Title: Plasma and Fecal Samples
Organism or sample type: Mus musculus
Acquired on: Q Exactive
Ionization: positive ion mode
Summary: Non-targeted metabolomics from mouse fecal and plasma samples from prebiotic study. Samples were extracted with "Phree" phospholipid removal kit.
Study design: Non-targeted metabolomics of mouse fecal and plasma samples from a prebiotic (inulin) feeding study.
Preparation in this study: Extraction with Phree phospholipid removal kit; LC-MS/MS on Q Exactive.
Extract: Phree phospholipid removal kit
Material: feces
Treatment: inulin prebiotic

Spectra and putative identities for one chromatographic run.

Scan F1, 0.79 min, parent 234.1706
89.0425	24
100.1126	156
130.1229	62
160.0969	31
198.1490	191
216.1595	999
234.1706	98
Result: C11H24NO4+; most likely C11H23NO4 as [M+H]+. No structure assigned.
Candidates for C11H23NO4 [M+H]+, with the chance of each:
8% 3,4,5-trihydroxy-2-(pentylamino)hexanal, CCCCCNC(C=O)C(O)C(O)C(C)O
8% Sinbaglustat, CCCCCN1CC(O)C(O)C(O)C1CO
84% something else
Peak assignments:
m/z 100.1126 C6H14N+
m/z 130.1229 C7H16NO+
m/z 198.1490 C11H20NO2+ (2 H2O lost)
m/z 216.1595 C11H22NO3+ (H2O lost)
m/z 234.1706 C11H24NO4+ precursor

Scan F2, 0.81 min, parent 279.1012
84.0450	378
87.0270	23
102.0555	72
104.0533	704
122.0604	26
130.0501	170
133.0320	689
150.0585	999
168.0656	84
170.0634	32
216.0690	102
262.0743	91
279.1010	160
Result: gamma-Glutamylmethionine, C10H18N2O5S, [M+H]+, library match (level 2). SMILES CSCCC(NC(=O)CCC(N)C(=O)O)C(=O)O. Belongs to Organic acids and derivatives / Carboxylic acids and derivatives.
Peak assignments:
m/z 84.0450 C4H6NO+
m/z 87.0270 C4H7S+
m/z 102.0555 C4H8NO2+ (*CCC(N)C(=O)O)
m/z 104.0533 C4H10NS+
m/z 122.0604 C7H8NO+
m/z 130.0501 C5H8NO3+ (*C(=O)CCC(N)C(=O)O)
m/z 133.0320 C5H9O2S+ (*C(CCSC)C(=O)O)
m/z 150.0585 C5H12NO2S+ (*NC(CCSC)C(=O)O)
m/z 168.0656 C8H10NO3+
m/z 170.0634 C8H12NOS+
m/z 216.0690 C9H14NO3S+ (CH5NO2 lost)
m/z 262.0743 C10H16NO5S+ (NH3 lost)
m/z 279.1010 C10H19N2O5S+ precursor

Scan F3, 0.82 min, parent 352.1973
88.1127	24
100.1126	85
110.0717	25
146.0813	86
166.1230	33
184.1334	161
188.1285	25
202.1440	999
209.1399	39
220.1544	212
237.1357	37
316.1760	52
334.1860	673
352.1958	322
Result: C15H30NO8+; most likely C15H29NO8 as [M+H]+. No structure assigned.
Peak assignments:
m/z 100.1126 C6H14N+
m/z 146.0813 C6H12NO3+
m/z 184.1334 C10H18NO2+
m/z 202.1440 C10H20NO3+
m/z 220.1544 C10H22NO4+
m/z 316.1760 C15H26NO6+ (2 H2O lost)
m/z 334.1860 C15H28NO7+ (H2O lost)
m/z 352.1958 C15H30NO8+ precursor

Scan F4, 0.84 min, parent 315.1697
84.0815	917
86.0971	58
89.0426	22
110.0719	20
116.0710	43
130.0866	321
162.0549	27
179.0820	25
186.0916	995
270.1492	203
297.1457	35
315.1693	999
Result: Composition C18H23N2O3+; not identified further.
Peak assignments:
m/z 84.0815 C5H10N+
m/z 86.0971 C5H12N+
m/z 116.0710 C5H10NO2+
m/z 130.0866 C6H12NO2+
m/z 186.0916 C12H12NO+
m/z 270.1492 C17H20NO2+ (CH3NO lost)
m/z 315.1693 C18H23N2O3+ precursor

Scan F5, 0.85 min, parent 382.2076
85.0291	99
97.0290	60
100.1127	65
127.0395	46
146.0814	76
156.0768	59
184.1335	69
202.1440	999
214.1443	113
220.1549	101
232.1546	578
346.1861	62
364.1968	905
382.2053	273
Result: C16H32NO9+; most likely C16H31NO9 as [M+H]+. No structure assigned. Likely class: Organooxygen compounds.
Peak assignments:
m/z 85.0291 C4H5O2+
m/z 97.0290 C5H5O2+
m/z 100.1127 C6H14N+
m/z 127.0395 C6H7O3+
m/z 146.0814 C6H12NO3+
m/z 184.1335 C10H18NO2+
m/z 202.1440 C10H20NO3+
m/z 214.1443 C11H20NO3+
m/z 220.1549 C10H22NO4+
m/z 232.1546 C11H22NO4+
m/z 346.1861 C16H28NO7+ (2 H2O lost)
m/z 364.1968 C16H30NO8+ (H2O lost)
m/z 382.2053 C16H32NO9+ precursor

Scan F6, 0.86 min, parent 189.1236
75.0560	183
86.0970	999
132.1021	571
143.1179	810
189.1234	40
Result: C8H17N2O3+; most likely C8H16N2O3 as [M+H]+. No structure assigned. Likely class: Carboxylic acids and derivatives.
Candidates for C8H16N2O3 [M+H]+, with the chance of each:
16% Gly-Ile, CCC(C)C(NC(=O)CN)C(=O)O
12% Gly-Leu, CC(C)CC(NC(=O)CN)C(=O)O
72% something else
Peak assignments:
m/z 75.0560 C2H7N2O+
m/z 86.0970 C5H12N+
m/z 132.1021 C6H14NO2+ (C2H3NO lost)
m/z 143.1179 C7H15N2O+ (CH2O2 lost)
m/z 189.1234 C8H17N2O3+ precursor

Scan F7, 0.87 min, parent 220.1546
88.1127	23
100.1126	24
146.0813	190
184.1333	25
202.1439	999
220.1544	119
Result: Composition C10H22NO4+; not identified further.
Peak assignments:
m/z 146.0813 C6H12NO3+ (C4H10O lost)
m/z 202.1439 C10H20NO3+ (H2O lost)
m/z 220.1544 C10H22NO4+ precursor

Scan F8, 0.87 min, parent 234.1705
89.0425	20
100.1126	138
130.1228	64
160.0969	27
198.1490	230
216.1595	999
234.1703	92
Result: C11H24NO4+; most likely C11H23NO4 as [M+H]+. No structure assigned.
Candidates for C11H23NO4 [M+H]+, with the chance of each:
8% 3,4,5-trihydroxy-2-(pentylamino)hexanal, CCCCCNC(C=O)C(O)C(O)C(C)O
8% Sinbaglustat, CCCCCN1CC(O)C(O)C(O)C1CO
84% something else
Peak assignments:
m/z 100.1126 C6H14N+
m/z 130.1228 C7H16NO+
m/z 198.1490 C11H20NO2+ (2 H2O lost)
m/z 216.1595 C11H22NO3+ (H2O lost)
m/z 234.1703 C11H24NO4+ precursor

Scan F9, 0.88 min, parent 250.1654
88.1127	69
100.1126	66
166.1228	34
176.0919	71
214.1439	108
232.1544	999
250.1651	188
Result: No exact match. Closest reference: *NC(C=O)C(O)C(O)C(O)CO with * = one 10:1 alkyl chain ([M+H]+ 318.2275), shifted by -68.0626 (-C5H8). That gives C11H23NO5 ([M+H]+). The formula is firmer than the structure.
Peak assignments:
m/z 88.1127 C5H14N+
m/z 100.1126 C6H14N+
m/z 166.1228 C10H16NO+ (CH8O4 lost)
m/z 176.0919 C7H14NO4+ (C4H10O lost)
m/z 214.1439 C11H20NO3+ (2 H2O lost)
m/z 232.1544 C11H22NO4+ (H2O lost)
m/z 250.1651 C11H24NO5+ precursor

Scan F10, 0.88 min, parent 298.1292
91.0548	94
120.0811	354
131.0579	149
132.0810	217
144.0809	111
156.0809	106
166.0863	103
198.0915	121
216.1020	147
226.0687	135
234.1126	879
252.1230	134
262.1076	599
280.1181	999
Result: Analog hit: a known compound | O=CC(NC(Cc1ccccc1)C(=O)O)C(O)C(O)C(O)CO | [M+H]+ | delta -30.0106 | -CH2O. Likely C14H19NO6, observed as [M+H]+. The formula is firmer than the structure.
Peak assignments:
m/z 91.0548 C7H7+
m/z 120.0811 C8H10N+
m/z 132.0810 C9H10N+
m/z 144.0809 C10H10N+
m/z 156.0809 C11H10N+
m/z 166.0863 C9H12NO2+
m/z 198.0915 C13H12NO+
m/z 216.1020 C13H14NO2+ (CH6O4 lost)
m/z 234.1126 C13H16NO3+ (CH2O2 + H2O lost)
m/z 252.1230 C13H18NO4+ (CH2O2 lost)
m/z 262.1076 C14H16NO4+ (2 H2O lost)
m/z 280.1181 C14H18NO5+ (H2O lost)

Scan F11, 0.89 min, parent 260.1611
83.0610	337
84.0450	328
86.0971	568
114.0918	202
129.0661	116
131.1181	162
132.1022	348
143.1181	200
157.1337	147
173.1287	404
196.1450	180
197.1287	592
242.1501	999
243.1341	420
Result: C11H22N3O4+; most likely C11H21N3O4 as [M+H]+. No structure assigned. Likely class: Carboxylic acids and derivatives.
Candidates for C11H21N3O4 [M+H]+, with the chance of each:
10% Gln-Ile, CCC(C)C(NC(=O)C(N)CCC(N)=O)C(=O)O
6% Gln-Leu, CC(C)CC(NC(=O)C(N)CCC(N)=O)C(=O)O
84% something else
Peak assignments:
m/z 83.0610 C4H7N2+
m/z 84.0450 C4H6NO+
m/z 86.0971 C5H12N+
m/z 114.0918 C6H12NO+
m/z 129.0661 C5H9N2O2+
m/z 131.1181 C6H15N2O+
m/z 132.1022 C6H14NO2+
m/z 143.1181 C7H15N2O+
m/z 157.1337 C8H17N2O+
m/z 173.1287 C8H17N2O2+ (C3H5NO2 lost)
m/z 196.1450 C10H18N3O+ (CH2O2 + H2O lost)
m/z 197.1287 C10H17N2O2+ (CH5NO2 lost)
m/z 242.1501 C11H20N3O3+ (H2O lost)
m/z 243.1341 C11H19N2O4+ (NH3 lost)

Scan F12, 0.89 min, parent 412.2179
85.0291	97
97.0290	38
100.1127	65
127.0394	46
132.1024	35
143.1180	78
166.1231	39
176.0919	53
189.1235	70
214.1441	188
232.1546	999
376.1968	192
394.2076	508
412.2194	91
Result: Best ion formula, uncertain: C17H34NO10+.
Peak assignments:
m/z 85.0291 C4H5O2+
m/z 100.1127 C6H14N+
m/z 127.0394 C6H7O3+
m/z 176.0919 C7H14NO4+
m/z 214.1441 C11H20NO3+
m/z 232.1546 C11H22NO4+
m/z 376.1968 C17H30NO8+ (2 H2O lost)
m/z 394.2076 C17H32NO9+ (H2O lost)
m/z 412.2194 C17H34NO10+ precursor

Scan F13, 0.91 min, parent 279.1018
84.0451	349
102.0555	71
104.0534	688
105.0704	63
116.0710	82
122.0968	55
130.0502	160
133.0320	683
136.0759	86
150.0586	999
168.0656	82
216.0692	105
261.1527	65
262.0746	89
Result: Level 2: gamma-Glutamylmethionine | C10H18N2O5S | [M+H]+ | CSCCC(NC(=O)CCC(N)C(=O)O)C(=O)O. Belongs to Carboxylic acids and derivatives.
Peak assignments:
m/z 84.0451 C4H6NO+
m/z 102.0555 C4H8NO2+ (*CCC(N)C(=O)O)
m/z 104.0534 C4H10NS+
m/z 130.0502 C5H8NO3+ (*C(=O)CCC(N)C(=O)O)
m/z 133.0320 C5H9O2S+ (*C(CCSC)C(=O)O)
m/z 150.0586 C5H12NO2S+ (*NC(CCSC)C(=O)O)
m/z 168.0656 C8H10NO3+
m/z 216.0692 C9H14NO3S+ (CH5NO2 lost)
m/z 262.0746 C10H16NO5S+ (NH3 lost)

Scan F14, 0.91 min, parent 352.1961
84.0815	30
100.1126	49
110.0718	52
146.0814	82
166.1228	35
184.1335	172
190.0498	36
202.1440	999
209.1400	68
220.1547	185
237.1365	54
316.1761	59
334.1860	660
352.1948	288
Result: C15H30NO8+; most likely C15H29NO8 as [M+H]+. No structure assigned.
Peak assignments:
m/z 100.1126 C6H14N+
m/z 146.0814 C6H12NO3+
m/z 184.1335 C10H18NO2+
m/z 202.1440 C10H20NO3+
m/z 220.1547 C10H22NO4+
m/z 316.1761 C15H26NO6+ (2 H2O lost)
m/z 334.1860 C15H28NO7+ (H2O lost)
m/z 352.1948 C15H30NO8+ precursor

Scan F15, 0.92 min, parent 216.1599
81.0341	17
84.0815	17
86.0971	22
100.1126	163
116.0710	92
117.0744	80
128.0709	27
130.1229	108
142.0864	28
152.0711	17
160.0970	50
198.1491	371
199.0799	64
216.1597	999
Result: Composition C11H22NO3+; not identified further.
Peak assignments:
m/z 81.0341 C5H5O+
m/z 84.0815 C5H10N+
m/z 86.0971 C5H12N+
m/z 100.1126 C6H14N+
m/z 116.0710 C5H10NO2+
m/z 128.0709 C6H10NO2+ (C5H12O lost)
m/z 130.1229 C7H16NO+ (C4H6O2 lost)
m/z 142.0864 C7H12NO2+ (C4H10O lost)
m/z 160.0970 C7H14NO3+ (C4H8 lost)
m/z 198.1491 C11H20NO2+ (H2O lost)
m/z 216.1597 C11H22NO3+ precursor

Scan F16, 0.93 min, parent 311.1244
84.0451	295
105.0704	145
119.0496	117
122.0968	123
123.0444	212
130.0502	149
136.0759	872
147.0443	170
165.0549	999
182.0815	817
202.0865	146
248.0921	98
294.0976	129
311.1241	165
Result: Putatively Glutamyltyrosine (C14H18N2O6, [M+H]+): NC(CCC(O)=NC(Cc1ccc(O)cc1)C(=O)O)C(=O)O. (Carboxylic acids and derivatives).
Peak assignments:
m/z 84.0451 C4H6NO+
m/z 119.0496 C8H7O+
m/z 123.0444 C7H7O2+
m/z 130.0502 C5H8NO3+
m/z 136.0759 C8H10NO+ tyrosine immonium
m/z 147.0443 C9H7O2+
m/z 165.0549 C9H9O3+ (*C(Cc1ccc(O)cc1)C(=O)O)
m/z 182.0815 C9H12NO3+
m/z 202.0865 C12H12NO2+
m/z 248.0921 C13H14NO4+ (CH5NO2 lost)
m/z 294.0976 C14H16NO6+ (NH3 lost)
m/z 311.1241 C14H19N2O6+ precursor

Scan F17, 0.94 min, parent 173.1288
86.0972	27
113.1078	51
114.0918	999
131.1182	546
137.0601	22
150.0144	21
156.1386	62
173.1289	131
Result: Composition C8H17N2O2+; not identified further. Likely class: Carboxylic acids and derivatives.
Peak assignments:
m/z 113.1078 C6H13N2+ (C2H4O2 lost)
m/z 114.0918 C6H12NO+ (C2H5NO lost)
m/z 131.1182 C6H15N2O+ (C2H2O lost)
m/z 173.1289 C8H17N2O2+ precursor

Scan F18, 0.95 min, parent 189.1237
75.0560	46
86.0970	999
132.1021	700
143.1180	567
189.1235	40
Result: C8H17N2O3+; most likely C8H16N2O3 as [M+H]+. No structure assigned. Likely class: Carboxylic acids and derivatives.
Candidates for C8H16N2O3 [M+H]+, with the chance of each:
8% Gly-Ile, CCC(C)C(NC(=O)CN)C(=O)O
8% Gly-Leu, CC(C)CC(NC(=O)CN)C(=O)O
84% something else
Peak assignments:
m/z 75.0560 C2H7N2O+
m/z 86.0970 C5H12N+
m/z 132.1021 C6H14NO2+ (C2H3NO lost)
m/z 143.1180 C7H15N2O+ (CH2O2 lost)
m/z 189.1235 C8H17N2O3+ precursor

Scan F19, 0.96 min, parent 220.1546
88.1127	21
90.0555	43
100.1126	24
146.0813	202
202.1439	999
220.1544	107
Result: Composition C10H22NO4+; not identified further.
Peak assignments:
m/z 90.0555 C3H8NO2+
m/z 146.0813 C6H12NO3+ (C4H10O lost)
m/z 202.1439 C10H20NO3+ (H2O lost)
m/z 220.1544 C10H22NO4+ precursor

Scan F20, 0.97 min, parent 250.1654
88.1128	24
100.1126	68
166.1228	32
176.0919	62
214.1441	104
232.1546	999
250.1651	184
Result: C11H24NO5+; most likely C11H23NO5 as [M+H]+. No structure assigned.
Candidates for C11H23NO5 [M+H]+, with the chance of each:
9% 3,4,5,6-tetrahydroxy-2-(pentylamino)hexanal, CCCCCNC(C=O)C(O)C(O)C(O)CO
4% CC(C)CCNCC1OC(O)(CO)C(O)C1O
3% CC(C)CCNC(C=O)C(O)C(O)C(O)CO (in silico)
84% something else
Peak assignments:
m/z 100.1126 C6H14N+
m/z 176.0919 C7H14NO4+ (C4H10O lost)
m/z 214.1441 C11H20NO3+ (2 H2O lost)
m/z 232.1546 C11H22NO4+ (H2O lost)
m/z 250.1651 C11H24NO5+ precursor

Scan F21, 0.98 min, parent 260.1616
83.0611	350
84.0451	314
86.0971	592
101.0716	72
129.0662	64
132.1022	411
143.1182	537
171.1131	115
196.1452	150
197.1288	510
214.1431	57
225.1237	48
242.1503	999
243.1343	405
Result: C11H22N3O4+; most likely C11H21N3O4 as [M+H]+. No structure assigned.
Candidates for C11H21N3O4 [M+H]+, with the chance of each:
10% Gln-Ile, CCC(C)C(NC(=O)C(N)CCC(N)=O)C(=O)O
6% Gln-Leu, CC(C)CC(NC(=O)C(N)CCC(N)=O)C(=O)O
84% something else
Peak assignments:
m/z 83.0611 C4H7N2+
m/z 84.0451 C4H6NO+
m/z 86.0971 C5H12N+
m/z 101.0716 C4H9N2O+
m/z 129.0662 C5H9N2O2+
m/z 132.1022 C6H14NO2+
m/z 143.1182 C7H15N2O+
m/z 171.1131 C8H15N2O2+ (C3H7NO2 lost)
m/z 196.1452 C10H18N3O+ (CH2O2 + H2O lost)
m/z 197.1288 C10H17N2O2+ (CH5NO2 lost)
m/z 225.1237 C11H17N2O3+ (H2O + NH3 lost)
m/z 242.1503 C11H20N3O3+ (H2O lost)
m/z 243.1343 C11H19N2O4+ (NH3 lost)

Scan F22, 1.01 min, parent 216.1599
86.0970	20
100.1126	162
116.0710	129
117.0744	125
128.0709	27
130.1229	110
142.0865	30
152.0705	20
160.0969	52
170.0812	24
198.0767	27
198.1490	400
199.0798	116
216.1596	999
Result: Best ion formula, uncertain: C11H22NO3+.
Peak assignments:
m/z 86.0970 C5H12N+
m/z 100.1126 C6H14N+
m/z 116.0710 C5H10NO2+
m/z 128.0709 C6H10NO2+ (C5H12O lost)
m/z 130.1229 C7H16NO+ (C4H6O2 lost)
m/z 142.0865 C7H12NO2+ (C4H10O lost)
m/z 160.0969 C7H14NO3+ (C4H8 lost)
m/z 198.1490 C11H20NO2+ (H2O lost)
m/z 216.1596 C11H22NO3+ precursor

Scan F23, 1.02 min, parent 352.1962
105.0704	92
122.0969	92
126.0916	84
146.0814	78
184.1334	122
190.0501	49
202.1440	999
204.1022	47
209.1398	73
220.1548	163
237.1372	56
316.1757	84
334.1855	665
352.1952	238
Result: C15H30NO8+; most likely C15H29NO8 as [M+H]+. No structure assigned.
Peak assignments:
m/z 105.0704 C8H9+
m/z 122.0969 C8H12N+
m/z 126.0916 C7H12NO+
m/z 146.0814 C6H12NO3+
m/z 184.1334 C10H18NO2+
m/z 190.0501 C10H8NO3+
m/z 202.1440 C10H20NO3+
m/z 204.1022 C12H14NO2+
m/z 209.1398 C9H21O5+
m/z 220.1548 C10H22NO4+
m/z 316.1757 C15H26NO6+ (2 H2O lost)
m/z 334.1855 C15H28NO7+ (H2O lost)
m/z 352.1952 C15H30NO8+ precursor

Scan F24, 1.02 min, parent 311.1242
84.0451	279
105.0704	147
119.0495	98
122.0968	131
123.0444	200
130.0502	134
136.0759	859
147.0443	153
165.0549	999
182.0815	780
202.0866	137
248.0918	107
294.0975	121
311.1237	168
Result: C14H18N2O6, seen as [M+H]+. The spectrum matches Glutamyltyrosine, NC(CCC(O)=NC(Cc1ccc(O)cc1)C(=O)O)C(=O)O (MSI level 2).
Peak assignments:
m/z 84.0451 C4H6NO+
m/z 119.0495 C8H7O+
m/z 123.0444 C7H7O2+
m/z 130.0502 C5H8NO3+
m/z 136.0759 C8H10NO+ tyrosine immonium
m/z 147.0443 C9H7O2+
m/z 165.0549 C9H9O3+ (*C(Cc1ccc(O)cc1)C(=O)O)
m/z 182.0815 C9H12NO3+
m/z 202.0866 C12H12NO2+
m/z 248.0918 C13H14NO4+ (CH5NO2 lost)
m/z 294.0975 C14H16NO6+ (NH3 lost)
m/z 311.1237 C14H19N2O6+ precursor

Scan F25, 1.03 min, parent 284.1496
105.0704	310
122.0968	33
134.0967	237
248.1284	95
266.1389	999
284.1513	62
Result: C14H22NO5+; most likely C14H21NO5 as [M+H]+. No structure assigned.
Candidates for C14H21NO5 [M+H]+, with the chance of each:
14% 3,4,5,6-tetrahydroxy-2-(2-phenylethylamino)hexanal, O=CC(NCCc1ccccc1)C(O)C(O)C(O)CO
5% OCC1OC(O)(CNCCc2ccccc2)C(O)C1O (in silico)
5% OC1COC(O)(CNCCc2ccccc2)C(O)C1O (in silico)
3% OCC1(O)OC(CNCCc2ccccc2)C(O)C1O
73% something else
Peak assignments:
m/z 105.0704 C8H9+
m/z 134.0967 C9H12N+
m/z 248.1284 C14H18NO3+ (2 H2O lost)
m/z 266.1389 C14H20NO4+ (H2O lost)
m/z 284.1513 C14H22NO5+ precursor

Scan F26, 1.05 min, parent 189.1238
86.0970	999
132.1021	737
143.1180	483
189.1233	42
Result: C8H17N2O3+; most likely C8H16N2O3 as [M+H]+. No structure assigned. Likely class: Carboxylic acids and derivatives.
Candidates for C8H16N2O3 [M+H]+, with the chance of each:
16% Gly-Ile, CCC(C)C(NC(=O)CN)C(=O)O
12% Gly-Leu, CC(C)CC(NC(=O)CN)C(=O)O
72% something else
Peak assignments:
m/z 86.0970 C5H12N+
m/z 132.1021 C6H14NO2+ (C2H3NO lost)
m/z 143.1180 C7H15N2O+ (CH2O2 lost)
m/z 189.1233 C8H17N2O3+ precursor

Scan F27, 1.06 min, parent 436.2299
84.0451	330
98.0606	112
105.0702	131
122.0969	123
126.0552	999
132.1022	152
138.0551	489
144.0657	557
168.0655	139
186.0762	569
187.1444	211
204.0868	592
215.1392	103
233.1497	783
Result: C18H34N3O9+; most likely C18H33N3O9 as [M+H]+. No structure assigned. Likely class: Organooxygen compounds.
Candidates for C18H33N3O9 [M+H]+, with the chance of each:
10% CC(=O)NC1C(OC(C)C(N)C(=O)NC(CC(C)C)C(=O)O)OC(CO)C(O)C1O (in silico)
6% CCC(C)C(NC(=O)C(N)C(C)OC1OC(CO)C(O)C(O)C1NC(C)=O)C(=O)O (in silico)
84% something else
Peak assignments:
m/z 84.0451 C4H6NO+
m/z 98.0606 C5H8NO+
m/z 105.0702 C8H9+
m/z 122.0969 C8H12N+
m/z 126.0552 C6H8NO2+
m/z 132.1022 C6H14NO2+
m/z 138.0551 C7H8NO2+
m/z 144.0657 C6H10NO3+
m/z 168.0655 C8H10NO3+
m/z 186.0762 C8H12NO4+
m/z 187.1444 C9H19N2O2+
m/z 204.0868 C8H14NO5+
m/z 215.1392 C10H19N2O3+
m/z 233.1497 C10H21N2O4+

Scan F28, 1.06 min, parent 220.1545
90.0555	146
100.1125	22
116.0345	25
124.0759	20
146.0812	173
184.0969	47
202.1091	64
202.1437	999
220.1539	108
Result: Composition C10H22NO4+; not identified further.
Peak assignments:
m/z 90.0555 C3H8NO2+
m/z 146.0812 C6H12NO3+ (C4H10O lost)
m/z 202.1437 C10H20NO3+ (H2O lost)
m/z 220.1539 C10H22NO4+ precursor

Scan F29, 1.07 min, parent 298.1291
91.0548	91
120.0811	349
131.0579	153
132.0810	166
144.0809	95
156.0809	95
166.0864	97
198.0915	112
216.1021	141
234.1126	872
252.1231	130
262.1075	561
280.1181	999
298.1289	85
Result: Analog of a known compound (O=CC(NC(Cc1ccccc1)C(=O)O)C(O)C(O)C(O)CO); mass difference -30.0106, -CH2O. So [M+H]+ of C14H19NO6. The link is tentative.
Peak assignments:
m/z 91.0548 C7H7+
m/z 120.0811 C8H10N+
m/z 132.0810 C9H10N+
m/z 144.0809 C10H10N+
m/z 156.0809 C11H10N+
m/z 166.0864 C9H12NO2+
m/z 198.0915 C13H12NO+
m/z 216.1021 C13H14NO2+ (CH6O4 lost)
m/z 234.1126 C13H16NO3+ (CH2O2 + H2O lost)
m/z 252.1231 C13H18NO4+ (CH2O2 lost)
m/z 262.1075 C14H16NO4+ (2 H2O lost)
m/z 280.1181 C14H18NO5+ (H2O lost)
m/z 298.1289 C14H20NO6+ precursor

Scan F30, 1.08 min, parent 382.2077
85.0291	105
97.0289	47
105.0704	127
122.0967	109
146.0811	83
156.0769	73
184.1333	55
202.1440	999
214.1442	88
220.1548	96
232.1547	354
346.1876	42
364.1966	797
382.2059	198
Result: C16H32NO9+; most likely C16H31NO9 as [M+H]+. No structure assigned. Likely class: Organooxygen compounds.
Peak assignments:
m/z 85.0291 C4H5O2+
m/z 97.0289 C5H5O2+
m/z 105.0704 C8H9+
m/z 122.0967 C8H12N+
m/z 146.0811 C6H12NO3+
m/z 184.1333 C10H18NO2+
m/z 202.1440 C10H20NO3+
m/z 214.1442 C11H20NO3+
m/z 220.1548 C10H22NO4+
m/z 232.1547 C11H22NO4+
m/z 346.1876 C16H28NO7+ (2 H2O lost)
m/z 364.1966 C16H30NO8+ (H2O lost)
m/z 382.2059 C16H32NO9+ precursor

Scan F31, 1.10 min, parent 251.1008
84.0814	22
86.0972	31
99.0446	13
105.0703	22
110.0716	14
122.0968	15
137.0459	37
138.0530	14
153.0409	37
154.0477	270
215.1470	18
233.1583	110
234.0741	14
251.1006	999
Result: C10H16N2NaO4+; most likely C10H16N2O4 as [M+Na]+. No structure assigned. Likely class: Carboxylic acids and derivatives. Another ion of the same compound would help confirm this.
Peak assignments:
m/z 84.0814 C5H10N+
m/z 86.0972 C5H12N+
m/z 99.0446 C5H7O2+
m/z 105.0703 C8H9+
m/z 122.0968 C8H12N+
m/z 138.0530 C5H9NNaO2+
m/z 154.0477 C5H9NNaO3+ (C5H7NO lost)
m/z 234.0741 C10H13NNaO4+ (NH3 lost)
m/z 251.1006 C10H16N2NaO4+ precursor

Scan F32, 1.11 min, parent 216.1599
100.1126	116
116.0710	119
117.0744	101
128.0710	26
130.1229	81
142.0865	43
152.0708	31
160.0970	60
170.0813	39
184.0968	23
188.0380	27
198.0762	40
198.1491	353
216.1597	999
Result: Best ion formula, uncertain: C11H22NO3+.
Peak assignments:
m/z 100.1126 C6H14N+
m/z 116.0710 C5H10NO2+
m/z 128.0710 C6H10NO2+ (C5H12O lost)
m/z 130.1229 C7H16NO+ (C4H6O2 lost)
m/z 142.0865 C7H12NO2+ (C4H10O lost)
m/z 160.0970 C7H14NO3+ (C4H8 lost)
m/z 198.1491 C11H20NO2+ (H2O lost)
m/z 216.1597 C11H22NO3+ precursor

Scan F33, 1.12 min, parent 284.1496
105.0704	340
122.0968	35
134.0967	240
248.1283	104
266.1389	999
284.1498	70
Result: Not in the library, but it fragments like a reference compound (OCC(O)C(O)C(O)C(CO)NCCc1ccccc1) offset by -2.0157 = -H2. Ion C14H22NO5+, neutral C14H21NO5. Likely change: two fewer hydrogens (one more ring or double bond).
Peak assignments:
m/z 105.0704 C8H9+
m/z 122.0968 C8H12N+
m/z 134.0967 C9H12N+
m/z 248.1283 C14H18NO3+ (2 H2O lost)
m/z 266.1389 C14H20NO4+ (H2O lost)
m/z 284.1498 C14H22NO5+ precursor
